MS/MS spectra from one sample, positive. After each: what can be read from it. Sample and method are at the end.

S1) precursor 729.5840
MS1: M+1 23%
[53.037, 16]|[56.015, 9]|[125.004, 10]|[142.937, 11]|[184.072, 100] = C5H15NO4P+|[204.086, 11]|[257.077, 11]|[277.176, 9]|[290.967, 12]|[310.150, 10]|[544.499, 10]|[636.617, 12]|[667.152, 12]|[729.583, 42] = precursor
Call: Fragments are those of a sphingomyelin. Mass fits SM 36:2;O2, C41H81N2O6P, as [M+H]+. Only the total of carbons and double bonds is known. Retention time: 12.5 min. Collision energy 20.

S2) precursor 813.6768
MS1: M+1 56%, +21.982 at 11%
[184.071, 100] = C5H15NO4P+|[264.268, 4]|[813.674, 16] = precursor
Call: Level 3: SM 42:2;O2 | C47H93N2O6P | [M+H]+. Sum composition; the individual chains are not resolved. Retention time: 12.5 min. Collision energy 20.

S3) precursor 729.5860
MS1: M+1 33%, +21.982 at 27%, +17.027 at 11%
[124.997, 7] = C4HN2O3+|[126.054, 4] = C6H8NO2+|[164.922, 5]|[184.072, 100] = C5H15NO4P+|[186.076, 9]|[197.041, 5]|[204.082, 6]|[264.273, 5]|[265.273, 5]|[307.240, 4] = C23H31+|[471.186, 4]|[615.499, 5]|[642.855, 5]|[729.583, 10] = precursor
Call: SM 36:2;O2, C41H81N2O6P, [M+H]+; sphingomyelin by its class-specific fragments. Retention time: 12.5 min. Collision energy 20.

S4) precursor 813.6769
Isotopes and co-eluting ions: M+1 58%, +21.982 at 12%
[124.998, 4]|[184.072, 100] = C5H15NO4P+|[185.075, 6]|[813.674, 20] = precursor
Call: sphingomyelin; SM 42:2;O2; C47H93N2O6P; [M+H]+. Retention time: 12.5 min. Collision energy 20.

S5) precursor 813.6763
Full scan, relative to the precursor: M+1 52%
[184.072, 100] = C5H15NO4P+|[185.074, 7]|[811.658, 5]|[813.676, 25] = precursor
Call: Fragments are those of a sphingomyelin. Mass fits SM 42:2;O2, C47H93N2O6P, as [M+H]+. Retention time: 12.5 min. Collision energy 20.

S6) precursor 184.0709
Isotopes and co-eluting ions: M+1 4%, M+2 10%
[44.069, 18]|[55.054, 100] = C4H7+|[100.086, 18]|[131.989, 18]
Call: The ion is C5H15NO4P+. Possibly formed in the source. Retention time: 12.5 min. Collision energy 20.

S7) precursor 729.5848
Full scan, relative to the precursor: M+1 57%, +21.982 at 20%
[60.080, 7] = C3H10N+|[124.997, 8] = C4HN2O3+|[166.063, 8]|[184.071, 100] = C5H15NO4P+|[185.076, 13]|[293.092, 6] = C15H18O4P+|[308.094, 5]|[334.233, 6]|[337.272, 6] = C21H37O3+|[390.275, 8] = C20H41NO4P+|[402.271, 5]|[604.603, 6]|[727.928, 6]|[729.588, 20] = precursor
Call: Lipid: SM 36:2;O2 (C41H81N2O6P, [M+H]+). Retention time: 12.5 min. Collision energy 20.

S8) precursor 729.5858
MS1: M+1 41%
[95.084, 8] = C7H11+|[124.997, 8] = C4HN2O3+|[133.082, 6]|[142.939, 10]|[184.073, 100] = C5H15NO4P+|[185.073, 16]|[224.131, 9]|[272.087, 7]|[347.039, 8]|[407.232, 6]|[639.270, 13]|[653.264, 7]|[676.653, 7]|[729.579, 36] = precursor
Call: SM 36:2;O2, C41H81N2O6P, [M+H]+; sphingomyelin by its class-specific fragments. Sum composition; the individual chains are not resolved. Retention time: 12.5 min. Collision energy 20.

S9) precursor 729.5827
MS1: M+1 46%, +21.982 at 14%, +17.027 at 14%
[121.100, 9] = C9H13+|[124.998, 17] = C2H6O4P+|[126.053, 24]|[184.072, 100] = C5H15NO4P+|[204.089, 5]|[253.271, 7]|[280.969, 8]|[317.265, 6]|[383.216, 8]|[605.593, 7] = C39H77N2O2+|[660.957, 8]|[702.865, 8]|[727.571, 11]|[729.580, 33] = precursor
Call: SM 36:2;O2, C41H81N2O6P, [M+H]+; sphingomyelin by its class-specific fragments. Retention time: 12.6 min. Collision energy 20.

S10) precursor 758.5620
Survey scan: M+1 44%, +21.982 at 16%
[124.997, 8]|[184.072, 100] = C5H15NO4P+|[758.561, 22] = precursor
Call: Level 3: PC 34:2 | C42H80NO8P | [M+H]+. Retention time: 12.6 min. Collision energy 20.

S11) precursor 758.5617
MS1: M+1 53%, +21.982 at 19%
[60.080, 4] = C3H10N+|[184.071, 100] = C5H15NO4P+|[185.074, 6]|[758.561, 25] = precursor
Call: Level 3: PC 34:2 | C42H80NO8P | [M+H]+. Sum composition; the individual chains are not resolved. Retention time: 12.6 min. Collision energy 20.

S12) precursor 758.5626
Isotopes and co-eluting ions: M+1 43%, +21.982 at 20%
[126.001, 4]|[184.072, 100] = C5H15NO4P+|[185.076, 11]|[758.561, 28] = precursor
Call: PC 34:2, C42H80NO8P, [M+H]+; phosphatidylcholine by its class-specific fragments. Sum composition; the individual chains are not resolved. Retention time: 12.6 min. Collision energy 20.

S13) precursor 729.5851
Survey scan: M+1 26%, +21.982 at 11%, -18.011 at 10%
[144.935, 7]|[168.064, 8] = C8H10NO3+|[179.176, 17]|[184.073, 100] = C5H15NO4P+|[185.075, 17]|[224.132, 12]|[266.275, 10]|[306.163, 8]|[313.271, 13] = C19H37O3+|[551.384, 8]|[559.358, 10]|[635.511, 8] = C39H72O4P+|[649.213, 13]|[729.581, 17] = precursor
Call: SM 36:2;O2, C41H81N2O6P, [M+H]+; sphingomyelin by its class-specific fragments. Sum composition; the individual chains are not resolved. Retention time: 12.6 min. Collision energy 20.

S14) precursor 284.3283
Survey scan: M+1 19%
[41.037, 5]|[45.034, 17]|[55.053, 8] = C4H7+|[57.070, 7] = C4H9+|[60.080, 29] = C3H10N+|[156.853, 1]|[167.106, 4]|[209.125, 5]|[225.124, 4]|[268.269, 5]|[284.330, 100] = precursor
Call: The ion is C19H42N+. Likely class: Organonitrogen compounds. Retention time: 12.6 min. Collision energy 20.

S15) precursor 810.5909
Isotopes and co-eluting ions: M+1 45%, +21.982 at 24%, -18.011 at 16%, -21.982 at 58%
[184.072, 100] = C5H15NO4P+|[810.586, 9] = precursor
Call: PC 38:4, C46H84NO8P, [M+H]+; phosphatidylcholine by its class-specific fragments. Sum composition; the individual chains are not resolved. Retention time: 12.6 min. Collision energy 20.

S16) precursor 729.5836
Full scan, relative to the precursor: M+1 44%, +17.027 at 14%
[124.997, 7] = C4HN2O3+|[144.932, 7]|[184.072, 100] = C5H15NO4P+|[202.072, 7]|[264.268, 5]|[317.187, 5]|[318.282, 6]|[376.760, 7]|[385.203, 5]|[451.002, 6]|[544.491, 6]|[633.033, 5]|[712.989, 6]|[729.582, 14] = precursor
Call: sphingomyelin; SM 36:2;O2; C41H81N2O6P; [M+H]+. Retention time: 12.6 min. Collision energy 20.

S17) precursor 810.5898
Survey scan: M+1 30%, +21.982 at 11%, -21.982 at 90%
[124.999, 8] = C2H6O4P+|[184.072, 100] = C5H15NO4P+|[767.545, 5]|[808.585, 10]|[808.635, 6]|[810.591, 13] = precursor
Call: Fragments are those of a phosphatidylcholine. Mass fits PC 38:4, C46H84NO8P, as [M+H]+. Sum composition; the individual chains are not resolved. Retention time: 12.6 min. Collision energy 20.

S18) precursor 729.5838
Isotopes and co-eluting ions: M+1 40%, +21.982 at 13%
[104.104, 12]|[184.072, 100] = C5H15NO4P+|[185.077, 9]|[192.957, 6]|[204.084, 5]|[274.093, 6]|[282.276, 5]|[341.238, 7]|[344.785, 6]|[366.131, 7]|[437.198, 7]|[544.499, 8]|[727.554, 5]|[729.582, 15] = precursor
Call: [M+H]+ of SM 36:2;O2, C41H81N2O6P (rule-based lipid annotation). Retention time: 12.6 min. Collision energy 20.

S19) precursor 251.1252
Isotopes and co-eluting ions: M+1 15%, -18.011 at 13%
[41.038, 49] = C3H5+|[67.054, 16] = C5H7+|[81.069, 24] = C6H9+|[139.036, 15]|[149.094, 30]|[163.055, 15]|[209.115, 100] = C12H17O3+|[210.118, 18]
Call: The ion is C14H19O4+. Retention time: 12.6 min. Collision energy 20.
Candidates for C14H20O5 [M+H-H2O]+, with the chance of each: CCCCCc1oc(CCC(=O)O)c(C(=O)O)c1C, p=0.10 | none of these, p=0.90

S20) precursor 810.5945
[184.072, 100] = C5H15NO4P+|[808.573, 7]
Call: Ion C46H85NO8P+, likely [M+H]+ of C46H84NO8P; structure open. Likely class: Glycerophospholipids. Retention time: 12.6 min. Collision energy 20.

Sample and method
Source: Homo sapiens
Mass spectrometer: Bruker TIMS tof MS
Preparation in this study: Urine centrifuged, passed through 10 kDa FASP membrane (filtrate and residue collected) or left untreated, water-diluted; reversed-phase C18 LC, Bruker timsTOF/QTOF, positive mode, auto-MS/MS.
Material: urine
Extract: FASP residue (concentrate)
Sample: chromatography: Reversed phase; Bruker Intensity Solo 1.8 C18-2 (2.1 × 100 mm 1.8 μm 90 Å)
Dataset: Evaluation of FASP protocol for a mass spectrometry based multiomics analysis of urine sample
